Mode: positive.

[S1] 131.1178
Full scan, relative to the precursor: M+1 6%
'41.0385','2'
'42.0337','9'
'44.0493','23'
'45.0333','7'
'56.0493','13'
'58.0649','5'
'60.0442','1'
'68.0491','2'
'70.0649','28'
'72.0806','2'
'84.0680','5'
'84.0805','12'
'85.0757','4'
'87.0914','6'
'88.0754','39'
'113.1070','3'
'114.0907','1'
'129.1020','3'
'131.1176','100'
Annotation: 1-Piperazineethanol, C6H14N2O, [M+H]+, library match (level 2). SMILES OCCN1CCNCC1. Elutes at 624 s. Collision energy 35.
Peaks: 41.0385 C3H5+ (C3H10N2O lost); 42.0337 C2H4N+ (C4H11NO lost); 44.0493 C2H6N+ (C4H9NO lost); 45.0333 C2H5O+ (C4H10N2 lost); 56.0493 C3H6N+ (C3H9NO lost); 58.0649 C3H8N+ (C3H7NO lost); 68.0491 C4H6N+ (C2H9NO lost); 70.0649 C4H8N+ (C2H7NO lost); 72.0806 C4H10N+ (C2H5NO lost); 84.0805 C5H10N+ (CH5NO lost); 85.0757 C4H9N2+ (C2H6O lost); 87.0914 C4H11N2+ (C2H4O lost); 88.0754 C4H10NO+ (C2H5N lost); 113.1070 C6H13N2+ (H2O lost); 131.1176 precursor

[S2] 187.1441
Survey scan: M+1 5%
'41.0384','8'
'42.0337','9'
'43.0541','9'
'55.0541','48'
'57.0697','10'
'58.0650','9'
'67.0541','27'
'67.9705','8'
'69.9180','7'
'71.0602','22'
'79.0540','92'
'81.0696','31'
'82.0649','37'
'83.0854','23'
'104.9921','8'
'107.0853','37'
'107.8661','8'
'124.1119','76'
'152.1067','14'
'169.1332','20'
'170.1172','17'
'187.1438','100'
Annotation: C9H19N2O2+; most likely C9H18N2O2 as [M+H]+. No structure assigned. Elutes at 624 s. Collision energy 35.
Peaks: 41.0384 C3H5+ (C6H14N2O2 lost); 42.0337 C2H4N+ (C7H15NO2 lost); 43.0541 C3H7+ (C6H12N2O2 lost); 55.0541 C4H7+ (C5H12N2O2 lost); 57.0697 C4H9+ (C5H10N2O2 lost); 58.0650 C3H8N+ (C6H11NO2 lost); 67.0541 C5H7+ (C4H12N2O2 lost); 71.0602 C3H7N2+ (C6H12O2 lost); 79.0540 C6H7+ (C3H12N2O2 lost); 81.0696 C6H9+ (C3H10N2O2 lost); 82.0649 C5H8N+ (C4H11NO2 lost); 83.0854 C6H11+ (C3H8N2O2 lost); 107.0853 C8H11+ (CH8N2O2 lost); 124.1119 C8H14N+ (CH5NO2 lost); 152.1067 C9H14NO+ (H2O + NH3 lost); 169.1332 C9H17N2O+ (H2O lost); 170.1172 C9H16NO2+ (NH3 lost); 187.1438 precursor
Possible structures for C9H18N2O2 [M+H]+ (probability): 0.12 N=C(N)CCCCCCCC(=O)O (in silico); 0.08 8-amino-8-imino-2-methyloctanoic acid, CC(CCCCCC(=N)N)C(=O)O; 0.06 2-amino-8-iminononanoic acid, CC(=N)CCCCCC(N)C(=O)O; 0.04 7-amino-2-ethyl-7-iminoheptanoic acid, CCC(CCCCC(=N)N)C(=O)O; 0.03 6-amino-6-imino-2-propylhexanoic acid, CCCC(CCCC(=N)N)C(=O)O; 0.67 something else

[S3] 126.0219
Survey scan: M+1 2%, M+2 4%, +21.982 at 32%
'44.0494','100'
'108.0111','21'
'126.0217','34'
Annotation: Best structure, with high confidence: Taurine, NCCS(=O)(=O)O (C2H7NO3S, [M+H]+). Likely class: Organic sulfonic acids and derivatives. Elutes at 634 s. Collision energy 35.
Peaks: 44.0494 C2H6N+ (H2O3S lost); 108.0111 C2H6NO2S+ (H2O lost); 126.0217 precursor
Possible structures for C2H7NO3S [M+H]+ (probability): 0.94 Taurine, NCCS(=O)(=O)O; 0.06 something else

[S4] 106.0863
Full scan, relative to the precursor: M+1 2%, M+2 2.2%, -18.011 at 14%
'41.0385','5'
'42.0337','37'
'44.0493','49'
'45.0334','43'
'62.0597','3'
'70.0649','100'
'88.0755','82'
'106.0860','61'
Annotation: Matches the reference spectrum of Diethanolamine. Formula C4H11NO2, ion [M+H]+, structure C(CO)NCCO. Elutes at 643 s. Collision energy 35.
Peaks: 41.0385 C3H5+ (CH7NO2 lost); 42.0337 C2H4N+ (C2H8O2 lost); 44.0493 C2H6N+ (C2H6O2 lost); 45.0334 C2H5O+ (C2H7NO lost); 62.0597 C2H8NO+ (C2H4O lost); 70.0649 C4H8N+ (2 H2O lost); 88.0755 C4H10NO+ (H2O lost); 106.0860 precursor

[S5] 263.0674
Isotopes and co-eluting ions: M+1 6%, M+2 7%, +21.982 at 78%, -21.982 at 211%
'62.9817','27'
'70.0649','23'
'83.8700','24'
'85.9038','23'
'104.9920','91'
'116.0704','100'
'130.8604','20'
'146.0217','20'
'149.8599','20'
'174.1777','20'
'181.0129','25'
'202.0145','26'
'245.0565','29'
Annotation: C7H16N2NaO5S+; most likely C7H16N2O5S as [M+Na]+. No structure assigned. Another ion of the same compound would help confirm this. Elutes at 647 s. Collision energy 35.
Peaks: 70.0649 C4H8N+ (C3H8NNaO5S lost); 116.0704 C5H10NO2+ (C2H6NNaO3S lost); 202.0145 C5H9NNaO4S+ (C2H7NO lost); 245.0565 C7H14N2NaO4S+ (H2O lost)

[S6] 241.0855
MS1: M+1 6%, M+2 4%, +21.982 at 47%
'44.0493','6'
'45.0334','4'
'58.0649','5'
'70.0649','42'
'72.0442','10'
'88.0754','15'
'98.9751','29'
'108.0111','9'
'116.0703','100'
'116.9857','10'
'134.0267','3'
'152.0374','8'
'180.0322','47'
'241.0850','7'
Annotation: C7H17N2O5S+; most likely C7H16N2O5S as [M+H]+. No structure assigned. Elutes at 647 s. Collision energy 35.
Peaks: 44.0493 C2H6N+ (C5H11NO5S lost); 45.0334 C2H5O+ (C5H12N2O4S lost); 58.0649 C3H8N+ (C4H9NO5S lost); 70.0649 C4H8N+ (C3H9NO5S lost); 72.0442 C3H6NO+ (C4H11NO4S lost); 88.0754 C4H10NO+ (C3H7NO4S lost); 98.9751 H3O4S+ (C7H14N2O lost); 108.0111 C2H6NO2S+ (C5H11NO3 lost); 116.0703 C5H10NO2+ (C2H7NO3S lost); 152.0374 C4H10NO3S+ (C3H7NO2 lost); 180.0322 C5H10NO4S+ (C2H7NO lost); 241.0850 precursor
Possible structures for C7H16N2O5S [M+H]+ (probability): 0.22 O=CN(CCO)CCNCCS(=O)(=O)O (in silico); 0.78 something else

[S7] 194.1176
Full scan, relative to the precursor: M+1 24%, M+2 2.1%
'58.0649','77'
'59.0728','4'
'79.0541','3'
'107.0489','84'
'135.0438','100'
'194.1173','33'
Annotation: C11H16NO2+; most likely C11H16NO2 as [M]+. No structure assigned. Elutes at 650 s. Collision energy 35.
Peaks: 58.0649 C3H8N+ (C8H8O2 lost); 107.0489 C7H7O+ (C4H9NO lost); 135.0438 C8H7O2+ (C3H9N lost); 194.1173 precursor
Possible structures for C11H16NO2 [M]+ (probability): 0.51 (4-carboxyphenyl)methyl-trimethylazanium, C[N+](C)(C)Cc1ccc(C(=O)O)cc1; 0.06 (3-carboxyphenyl)methyl-trimethylazanium, C[N+](C)(C)Cc1cccc(C(=O)O)c1; 0.43 something else

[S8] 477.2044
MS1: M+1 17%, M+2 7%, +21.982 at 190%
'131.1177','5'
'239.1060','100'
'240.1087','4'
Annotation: Composition C16H37N4O8S2+; not identified further. Likely class: Diazinanes. Elutes at 656 s. Collision energy 35.
Peaks: 131.1177 C6H15N2O+

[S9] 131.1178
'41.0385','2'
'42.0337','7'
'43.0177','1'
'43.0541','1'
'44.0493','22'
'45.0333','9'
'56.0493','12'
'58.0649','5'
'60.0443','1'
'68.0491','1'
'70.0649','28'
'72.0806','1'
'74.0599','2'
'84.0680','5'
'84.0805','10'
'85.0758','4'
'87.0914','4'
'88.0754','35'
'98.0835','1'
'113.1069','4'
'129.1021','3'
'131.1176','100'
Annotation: Neutral formula C6H14N2O ([M+H]+); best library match 1-Piperazineethanol, SMILES OCCN1CCNCC1. Elutes at 658 s. Collision energy 35.
Peaks: 41.0385 C3H5+ (C3H10N2O lost); 42.0337 C2H4N+ (C4H11NO lost); 43.0541 C3H7+ (C3H8N2O lost); 44.0493 C2H6N+ (C4H9NO lost); 45.0333 C2H5O+ (C4H10N2 lost); 56.0493 C3H6N+ (C3H9NO lost); 58.0649 C3H8N+ (C3H7NO lost); 68.0491 C4H6N+ (C2H9NO lost); 70.0649 C4H8N+ (C2H7NO lost); 72.0806 C4H10N+ (C2H5NO lost); 74.0599 C3H8NO+ (C3H7N lost); 84.0805 C5H10N+ (CH5NO lost); 85.0758 C4H9N2+ (C2H6O lost); 87.0914 C4H11N2+ (C2H4O lost); 88.0754 C4H10NO+ (C2H5N lost); 113.1069 C6H13N2+ (H2O lost); 131.1176 precursor

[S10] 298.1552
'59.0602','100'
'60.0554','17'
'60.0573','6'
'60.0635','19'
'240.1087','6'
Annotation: C17H20N3O2+ fits the precursor and fragments; [M+H]+ of C17H19N3O2. Structure not assigned. Elutes at 659 s. Collision energy 35.
Peaks: 59.0602 C2H7N2+

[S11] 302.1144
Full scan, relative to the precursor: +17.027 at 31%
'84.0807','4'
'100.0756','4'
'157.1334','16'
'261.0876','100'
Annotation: Composition C10H21N3NaO4S+; not identified further. Another ion of the same compound would help confirm this. Elutes at 660 s. Collision energy 35.
Peaks: 157.1334 C8H17N2O+ (C2H4NNaO3S lost); 261.0876 C8H18N2NaO4S+ (C2H3N lost)

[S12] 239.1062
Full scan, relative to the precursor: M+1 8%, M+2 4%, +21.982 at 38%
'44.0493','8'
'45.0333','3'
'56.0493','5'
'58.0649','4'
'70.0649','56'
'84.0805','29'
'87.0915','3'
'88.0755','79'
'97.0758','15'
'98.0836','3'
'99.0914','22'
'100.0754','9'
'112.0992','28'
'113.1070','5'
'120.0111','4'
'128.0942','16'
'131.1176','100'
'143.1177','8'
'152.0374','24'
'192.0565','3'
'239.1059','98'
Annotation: C8H18N2O4S, seen as [M+H]+. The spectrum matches 4-(2-Hydroxyethyl)-1-piperazineethanesulfonic acid, O=S(=O)(O)CCN1CCN(CCO)CC1 (MSI level 2). Elutes at 662 s. Collision energy 35.
Peaks: 44.0493 C2H6N+ (C6H13NO4S lost); 45.0333 C2H5O+ (C6H14N2O3S lost); 58.0649 C3H8N+ (C5H11NO4S lost); 70.0649 C4H8N+ (C4H11NO4S lost); 84.0805 C5H10N+ (C3H9NO4S lost); 88.0755 C4H10NO+ (C4H9NO3S lost); 97.0758 C5H9N2+ (C3H10O4S lost); 99.0914 C5H11N2+ (C3H8O4S lost); 100.0754 C5H10NO+ (C3H9NO3S lost); 131.1176 C6H15N2O+ from *N1CCN(CCO)CC1; 143.1177 C7H15N2O+ from *CN1CCN(CCO)CC1; 152.0374 C4H10NO3S+ (C4H9NO lost); 239.1059 precursor

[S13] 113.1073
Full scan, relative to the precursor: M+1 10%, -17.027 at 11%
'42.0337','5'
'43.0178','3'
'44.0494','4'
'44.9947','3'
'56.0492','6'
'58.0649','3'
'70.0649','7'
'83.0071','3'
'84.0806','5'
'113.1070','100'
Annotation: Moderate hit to 1,4-Diazabicyclo[2.2.2]octane, C1CN2CCN1CC2; C6H12N2 as [M+H]+. The formula is firmer than the structure. Elutes at 667 s. Collision energy 35.
Peaks: 42.0337 C2H4N+ (C4H9N lost); 44.0494 C2H6N+ (C4H7N lost); 56.0492 C3H6N+ (C3H7N lost); 58.0649 C3H8N+ (C3H5N lost); 70.0649 C4H8N+ (C2H5N lost); 84.0806 C5H10N+ (CH3N lost); 113.1070 precursor

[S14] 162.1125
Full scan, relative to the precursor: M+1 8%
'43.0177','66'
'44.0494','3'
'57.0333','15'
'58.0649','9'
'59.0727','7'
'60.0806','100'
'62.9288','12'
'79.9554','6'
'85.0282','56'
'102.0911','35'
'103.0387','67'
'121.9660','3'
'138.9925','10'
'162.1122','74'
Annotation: Composition C7H16NO3+; not identified further. Likely class: Organonitrogen compounds. Elutes at 675 s. Collision energy 35.
Peaks: 43.0177 C2H3O+ (C5H13NO2 lost); 57.0333 C3H5O+ (C4H11NO2 lost); 58.0649 C3H8N+ (C4H8O3 lost); 60.0806 C3H10N+ (C4H6O3 lost); 85.0282 C4H5O2+ (C3H11NO lost); 102.0911 C5H12NO+ (C2H4O2 lost); 103.0387 C4H7O3+ (C3H9N lost); 162.1122 precursor

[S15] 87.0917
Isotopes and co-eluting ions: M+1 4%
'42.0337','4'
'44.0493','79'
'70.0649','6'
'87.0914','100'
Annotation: Composition C4H11N2+; not identified further. Likely class: Diazinanes. Elutes at 679 s. Collision energy 35.
Peaks: 42.0337 C2H4N+ (C2H7N lost); 44.0493 C2H6N+ (C2H5N lost); 70.0649 C4H8N+ (NH3 lost); 87.0914 precursor

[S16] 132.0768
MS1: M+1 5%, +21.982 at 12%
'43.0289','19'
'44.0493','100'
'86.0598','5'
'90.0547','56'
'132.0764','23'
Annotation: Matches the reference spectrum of Creatine. Formula C4H9N3O2, ion [M+H]+, structure CN(CC(=O)O)C(=N)N. Elutes at 679 s. Collision energy 35.
Peaks: 44.0493 C2H6N+ (C2H4N2O2 lost); 90.0547 C3H8NO2+ (CH2N2 lost); 132.0764 precursor

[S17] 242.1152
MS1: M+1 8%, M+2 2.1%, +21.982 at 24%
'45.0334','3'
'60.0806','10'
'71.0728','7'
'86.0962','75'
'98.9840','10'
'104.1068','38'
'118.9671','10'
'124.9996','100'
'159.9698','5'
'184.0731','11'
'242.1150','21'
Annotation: Composition C8H21NO5P+; not identified further. Elutes at 680 s. Collision energy 35.
Peaks: 60.0806 C3H10N+ (C5H11O5P lost); 86.0962 C5H12N+ (C3H9O5P lost); 98.9840 H4O4P+ (C8H17NO lost); 104.1068 C5H14NO+ (C3H7O4P lost); 124.9996 C2H6O4P+ (C6H15NO lost); 184.0731 C5H15NO4P+ (C3H6O lost); 242.1150 precursor
Possible structures (probability): 0.17 C[N+](C)(C)CCOP(=O)(O)OCCCO as [M+H]+; 0.10 CC(O)COP(=O)([O-])OCC[N+](C)(C)C as [M+H]+ (in silico); 0.05 CC(CO)OP(=O)([O-])OCC[N+](C)(C)C as [M+H]+ (in silico); 0.68 something else

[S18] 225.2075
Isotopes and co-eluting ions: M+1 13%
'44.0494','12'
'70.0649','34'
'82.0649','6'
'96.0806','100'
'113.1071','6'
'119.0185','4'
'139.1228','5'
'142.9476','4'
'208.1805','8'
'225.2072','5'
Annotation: C12H25N4+; most likely C12H24N4 as [M+H]+. No structure assigned. Elutes at 685 s. Collision energy 35.
Peaks: 44.0494 C2H6N+ (C10H19N3 lost); 70.0649 C4H8N+ (C8H17N3 lost); 82.0649 C5H8N+ (C7H17N3 lost); 96.0806 C6H10N+ (C6H15N3 lost); 113.1071 C6H13N2+ (C6H12N2 lost); 139.1228 C8H15N2+ (C4H10N2 lost); 208.1805 C12H22N3+ (NH3 lost); 225.2072 precursor
Possible structures for C12H24N4 [M+H]+ (probability): 0.19 CC1CC2NC(C)NC3NC(C)CC(N1)C23; 0.08 5,12-dimethyl-1,4,8,11-tetrazacyclotetradeca-4,11-diene, CC1=NCCNCCC(C)=NCCNCC1; 0.07 CC1CC2NC(C)CC3NC(C)CC(N1)N32; 0.66 something else

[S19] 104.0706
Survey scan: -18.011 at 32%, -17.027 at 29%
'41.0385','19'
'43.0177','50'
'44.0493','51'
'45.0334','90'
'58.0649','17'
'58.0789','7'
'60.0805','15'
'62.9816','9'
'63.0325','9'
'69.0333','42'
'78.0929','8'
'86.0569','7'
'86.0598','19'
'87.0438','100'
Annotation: [M+H]+ of C4H9NO2. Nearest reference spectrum gamma-Aminobutyric acid, NCCCC(=O)O; the fit is partial, so an isomer is as likely. Elutes at 695 s. Collision energy 35.
Peaks: 41.0385 C3H5+ (CH5NO2 lost); 43.0177 C2H3O+ (C2H7NO lost); 45.0334 C2H5O+ (C2H5NO lost); 69.0333 C4H5O+ (H2O + NH3 lost); 86.0598 C4H8NO+ (H2O lost); 87.0438 C4H7O2+ (NH3 lost)

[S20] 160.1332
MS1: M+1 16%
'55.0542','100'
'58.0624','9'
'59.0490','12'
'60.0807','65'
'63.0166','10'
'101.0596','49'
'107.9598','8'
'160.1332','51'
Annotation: Composition C8H18NO2+; not identified further. Elutes at 695 s. Collision energy 35.
Peaks: 55.0542 C4H7+ (C4H11NO2 lost); 59.0490 C3H7O+ (C5H11NO lost); 60.0807 C3H10N+ (C5H8O2 lost); 101.0596 C5H9O2+ (C3H9N lost); 160.1332 precursor

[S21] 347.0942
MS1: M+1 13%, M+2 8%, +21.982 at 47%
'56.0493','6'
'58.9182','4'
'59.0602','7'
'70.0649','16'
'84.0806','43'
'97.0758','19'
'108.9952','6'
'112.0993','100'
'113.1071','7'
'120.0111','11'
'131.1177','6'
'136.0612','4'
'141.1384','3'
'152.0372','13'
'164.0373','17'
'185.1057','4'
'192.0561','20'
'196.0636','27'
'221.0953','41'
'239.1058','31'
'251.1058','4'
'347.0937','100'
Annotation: C10H23N2O7S2+; most likely C10H22N2O7S2 as [M+H]+. No structure assigned. Likely class: Diazinanes. Elutes at 696 s. Collision energy 35.
Peaks: 56.0493 C3H6N+; 59.0602 C2H7N2+; 70.0649 C4H8N+; 84.0806 C5H10N+; 97.0758 C5H9N2+; 108.9952 C2H5O3S+; 113.1071 C6H13N2+; 120.0111 C3H6NO2S+; 131.1177 C6H15N2O+; 152.0372 C4H10NO3S+ (C6H13NO4S lost); 164.0373 C5H10NO3S+ (C5H13NO4S lost); 196.0636 C6H14NO4S+ (C4H9NO3S lost); 221.0953 C8H17N2O3S+ (C2H6O4S lost); 239.1058 C8H19N2O4S+ (C2H4O3S lost); 347.0937 precursor
Possible structures for C10H22N2O7S2 [M+H]+ (probability): 0.21 O=S(=O)(O)CCOCCN1CCN(CCS(=O)(=O)O)CC1 (in silico); 0.05 O=S(=O)(O)CCOS(=O)(=O)CCN1CCN(CCO)CC1; 0.74 something else

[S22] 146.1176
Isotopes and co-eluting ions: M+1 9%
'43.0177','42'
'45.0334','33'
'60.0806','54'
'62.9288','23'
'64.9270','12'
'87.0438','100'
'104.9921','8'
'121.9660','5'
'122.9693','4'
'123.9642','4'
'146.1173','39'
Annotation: C7H16NO2+; most likely C7H16NO2 as [M]+. No structure assigned. Elutes at 699 s. Collision energy 35.
Peaks: 43.0177 C2H3O+ (C5H13NO lost); 45.0334 C2H5O+ (C5H11NO lost); 60.0806 C3H10N+ (C4H6O2 lost); 87.0438 C4H7O2+ (C3H9N lost); 146.1173 precursor
Possible structures for C7H16NO2 [M]+ (probability): 0.46 Acetylcholine, CC(=O)OCC[N+](C)(C)C; 0.12 1-acetyloxyethyl(trimethyl)azanium, CC(=O)OC(C)[N+](C)(C)C; 0.10 Deoxycarnitine, C[N+](C)(C)CCCC(=O)O; 0.06 2-formyloxypropyl(trimethyl)azanium, CC(C[N+](C)(C)C)OC=O; 0.26 something else

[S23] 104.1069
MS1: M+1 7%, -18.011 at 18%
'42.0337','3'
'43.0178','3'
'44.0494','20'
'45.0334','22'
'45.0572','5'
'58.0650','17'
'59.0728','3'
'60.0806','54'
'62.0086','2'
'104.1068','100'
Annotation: Level 2: Choline | C5H14NO | [M]+ | C[N+](C)(C)CCO. Elutes at 709 s. Collision energy 35.
Peaks: 42.0337 C2H4N+ (C3H10O lost); 43.0178 C2H3O+ (C3H11N lost); 44.0494 C2H6N+ (C3H8O lost); 45.0334 C2H5O+ (C3H9N lost); 58.0650 C3H8N+ dimethyliminium; 60.0806 C3H10N+ protonated trimethylamine; 104.1068 precursor

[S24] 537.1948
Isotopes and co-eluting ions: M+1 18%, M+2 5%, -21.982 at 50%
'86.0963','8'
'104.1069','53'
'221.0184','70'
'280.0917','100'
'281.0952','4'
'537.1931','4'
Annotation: Composition C16H40N2NaO12P2+; not identified further. Likely class: Glycerophospholipids. Elutes at 709 s. Collision energy 35.
Peaks: 86.0963 C5H12N+; 104.1069 C5H14NO+; 280.0917 C8H20NNaO6P+; 537.1931 precursor

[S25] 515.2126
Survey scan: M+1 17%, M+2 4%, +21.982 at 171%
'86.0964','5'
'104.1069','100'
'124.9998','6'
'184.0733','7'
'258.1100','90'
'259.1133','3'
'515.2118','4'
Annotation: Composition C16H41N2O12P2+; not identified further. Elutes at 710 s. Collision energy 35.
Peaks: 86.0964 C5H12N+; 104.1069 C5H14NO+; 124.9998 C2H6O4P+; 184.0733 C5H15NO4P+; 258.1100 C8H21NO6P+; 515.2118 precursor

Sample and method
Organism or sample type: Homo sapiens
Acquired on: Thermo Orbitrap Fusion Lumos Tribrid
Treatment: rapamycin (mTOR inhibitor)
Method: HILIC positive mode
Material: CAR-T cells
Health: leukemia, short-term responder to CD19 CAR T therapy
Sample metadata: outcome: Short term responders
Data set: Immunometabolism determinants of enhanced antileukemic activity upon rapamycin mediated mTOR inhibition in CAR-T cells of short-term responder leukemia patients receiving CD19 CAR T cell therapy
